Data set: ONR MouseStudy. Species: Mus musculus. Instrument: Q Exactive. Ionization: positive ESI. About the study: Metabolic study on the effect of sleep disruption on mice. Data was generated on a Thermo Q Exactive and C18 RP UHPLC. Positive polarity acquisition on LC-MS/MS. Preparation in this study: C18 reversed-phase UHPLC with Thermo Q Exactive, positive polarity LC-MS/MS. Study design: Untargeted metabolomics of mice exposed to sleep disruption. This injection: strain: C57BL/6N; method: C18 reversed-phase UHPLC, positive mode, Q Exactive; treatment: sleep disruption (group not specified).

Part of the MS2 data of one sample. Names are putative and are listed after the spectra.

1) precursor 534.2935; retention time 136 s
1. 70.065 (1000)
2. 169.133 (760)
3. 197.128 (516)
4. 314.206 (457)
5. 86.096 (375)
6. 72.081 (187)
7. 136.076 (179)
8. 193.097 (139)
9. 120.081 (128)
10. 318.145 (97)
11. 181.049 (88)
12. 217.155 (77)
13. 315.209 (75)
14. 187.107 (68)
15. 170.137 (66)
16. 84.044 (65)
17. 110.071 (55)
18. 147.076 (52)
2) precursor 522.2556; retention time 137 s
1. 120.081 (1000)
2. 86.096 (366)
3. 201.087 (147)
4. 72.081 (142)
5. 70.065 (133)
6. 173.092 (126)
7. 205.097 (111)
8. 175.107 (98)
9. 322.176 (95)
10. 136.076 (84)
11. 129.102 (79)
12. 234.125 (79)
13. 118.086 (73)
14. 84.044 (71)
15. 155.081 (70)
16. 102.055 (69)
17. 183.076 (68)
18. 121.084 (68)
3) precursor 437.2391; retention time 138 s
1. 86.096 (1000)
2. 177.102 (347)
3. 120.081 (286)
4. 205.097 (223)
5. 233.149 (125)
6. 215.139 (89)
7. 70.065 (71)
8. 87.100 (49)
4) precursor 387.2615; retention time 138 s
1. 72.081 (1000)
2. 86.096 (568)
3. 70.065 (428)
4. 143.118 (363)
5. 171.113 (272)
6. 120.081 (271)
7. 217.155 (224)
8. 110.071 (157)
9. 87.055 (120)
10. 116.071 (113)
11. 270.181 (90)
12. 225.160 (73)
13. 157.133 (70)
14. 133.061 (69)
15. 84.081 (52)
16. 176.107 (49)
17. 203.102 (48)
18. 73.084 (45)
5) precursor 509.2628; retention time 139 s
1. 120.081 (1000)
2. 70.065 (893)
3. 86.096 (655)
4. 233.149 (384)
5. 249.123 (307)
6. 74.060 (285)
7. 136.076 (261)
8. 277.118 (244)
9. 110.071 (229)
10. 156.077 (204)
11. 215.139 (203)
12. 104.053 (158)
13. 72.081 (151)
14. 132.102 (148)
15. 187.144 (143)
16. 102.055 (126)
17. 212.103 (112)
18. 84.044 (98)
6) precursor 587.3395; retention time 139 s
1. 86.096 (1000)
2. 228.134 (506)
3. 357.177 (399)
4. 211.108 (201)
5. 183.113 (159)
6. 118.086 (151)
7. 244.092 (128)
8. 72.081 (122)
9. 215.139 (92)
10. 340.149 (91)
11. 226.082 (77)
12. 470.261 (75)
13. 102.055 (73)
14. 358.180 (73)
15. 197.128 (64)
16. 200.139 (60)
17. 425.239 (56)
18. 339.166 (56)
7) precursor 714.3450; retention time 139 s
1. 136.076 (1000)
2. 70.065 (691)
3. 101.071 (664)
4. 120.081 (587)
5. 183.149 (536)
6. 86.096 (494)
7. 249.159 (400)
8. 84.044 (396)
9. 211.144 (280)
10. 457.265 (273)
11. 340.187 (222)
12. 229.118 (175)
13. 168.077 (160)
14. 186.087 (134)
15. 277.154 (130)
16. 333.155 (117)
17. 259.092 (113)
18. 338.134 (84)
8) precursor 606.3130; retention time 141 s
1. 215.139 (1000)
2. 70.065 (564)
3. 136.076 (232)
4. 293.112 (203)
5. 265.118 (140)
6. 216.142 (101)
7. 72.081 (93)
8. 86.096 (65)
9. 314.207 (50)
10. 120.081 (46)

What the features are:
1 (534.2935): Ion C26H40N5O7+, likely [M+H]+ of C26H39N5O7; structure open.
Peak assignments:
  318.145 C16H20N3O4+
  314.206 C15H28N3O4+
  217.155 C10H21N2O3+
  197.128 C10H17N2O2+
  193.097 C10H13N2O2+
  187.107 C8H15N2O3+
  181.049 C9H9O4+
  169.133 C9H17N2O+
  147.076 C5H11N2O3+
  136.076 C8H10NO+
  120.081 C8H10N+
  110.071 C5H8N3+
  86.096 C5H12N+
  84.044 C4H6NO+
  72.081 C4H10N+
  70.065 C4H8N+
Ranked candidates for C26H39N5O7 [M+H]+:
  CC(C)C(NC(=O)C(NC(=O)C1CCCN1C(=O)C(Cc1ccc(O)cc1)NC(=O)CN)C(C)C)C(=O)O (in silico), p=0.19
  something else, p=0.81
2 (522.2556): Ion C24H36N5O8+, likely [M+H]+ of C24H35N5O8; structure open.
Peak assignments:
  322.176 C16H24N3O4+
  234.125 C12H16N3O2+
  205.097 C11H13N2O2+
  201.087 C8H13N2O4+
  183.076 C8H11N2O3+
  175.107 C7H15N2O3+
  173.092 C7H13N2O3+
  155.081 C7H11N2O2+
  136.076 C8H10NO+
  129.102 C6H13N2O+
  120.081 C8H10N+
  118.086 C5H12NO2+
  102.055 C4H8NO2+
  86.096 C5H12N+
  84.044 C4H6NO+
  72.081 C4H10N+
  70.065 C4H8N+
Ranked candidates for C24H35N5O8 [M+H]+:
  CC(NC(=O)C(N)CCC(=O)O)C(=O)NC(Cc1ccccc1)C(=O)NCC(=O)NC(C(=O)O)C(C)C (in silico), p=0.21
  something else, p=0.79
3 (437.2391): Ion C21H33N4O6+, likely [M+H]+ of C21H32N4O6; structure open.
Peak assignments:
  233.149 C10H21N2O4+
  215.139 C10H19N2O3+
  205.097 C11H13N2O2+
  177.102 C10H13N2O+
  120.081 C8H10N+
  86.096 C5H12N+
  70.065 C4H8N+
4 (387.2615): Ion C18H35N4O5+, likely [M+H]+ of C18H34N4O5; structure open.
Peak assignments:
  270.181 C13H24N3O3+
  225.160 C12H21N2O2+
  217.155 C10H21N2O3+
  203.102 C8H15N2O4+
  176.107 C11H14NO+
  171.113 C8H15N2O2+
  157.133 C8H17N2O+
  143.118 C7H15N2O+
  133.061 C4H9N2O3+
  120.081 C8H10N+
  116.071 C5H10NO2+
  110.071 C5H8N3+
  87.055 C3H7N2O+
  86.096 C5H12N+
  84.081 C5H10N+
  72.081 C4H10N+
  70.065 C4H8N+
5 (509.2628): Ion C24H37N4O8+, likely [M+H]+ of C24H36N4O8; structure open.
Peak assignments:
  277.118 C14H17N2O4+
  249.123 C13H17N2O3+
  233.149 C10H21N2O4+
  215.139 C10H19N2O3+
  212.103 C9H14N3O3+
  187.144 C9H19N2O2+
  156.077 C6H10N3O2+
  136.076 C8H10NO+
  132.102 C6H14NO2+
  120.081 C8H10N+
  110.071 C5H8N3+
  102.055 C4H8NO2+
  86.096 C5H12N+
  84.044 C4H6NO+
  74.060 C3H8NO+
  72.081 C4H10N+
  70.065 C4H8N+
6 (587.3395): Ion C26H47N6O9+, likely [M+H]+ of C26H46N6O9; structure open. Class: Polypeptides.
Peak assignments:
  470.261 C21H36N5O7+
  425.239 C20H33N4O6+
  357.177 C15H25N4O6+
  340.149 C15H22N3O6+
  244.092 C9H14N3O5+
  228.134 C10H18N3O3+
  226.082 C9H12N3O4+
  215.139 C10H19N2O3+
  211.108 C10H15N2O3+
  200.139 C9H18N3O2+
  197.128 C10H17N2O2+
  183.113 C9H15N2O2+
  118.086 C5H12NO2+
  102.055 C4H8NO2+
  86.096 C5H12N+
  72.081 C4H10N+
7 (714.3450): Ion C34H48N7O10+, likely [M+H]+ of C34H47N7O10; structure open.
Peak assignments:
  277.154 C15H21N2O3+
  259.092 C10H15N2O6+
  249.159 C14H21N2O2+
  229.118 C10H17N2O4+
  211.144 C11H19N2O2+
  186.087 C7H12N3O3+
  183.149 C10H19N2O+
  168.077 C7H10N3O2+
  136.076 C8H10NO+
  120.081 C8H10N+
  101.071 C4H9N2O+
  86.096 C5H12N+
  84.044 C4H6NO+
  70.065 C4H8N+
8 (606.3130): The ion is C29H44N5O9+.
Peak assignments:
  314.207 C15H28N3O4+
  293.112 C14H17N2O5+
  265.118 C13H17N2O4+
  215.139 C10H19N2O3+
  136.076 C8H10NO+
  120.081 C8H10N+
  86.096 C5H12N+
  72.081 C4H10N+
  70.065 C4H8N+
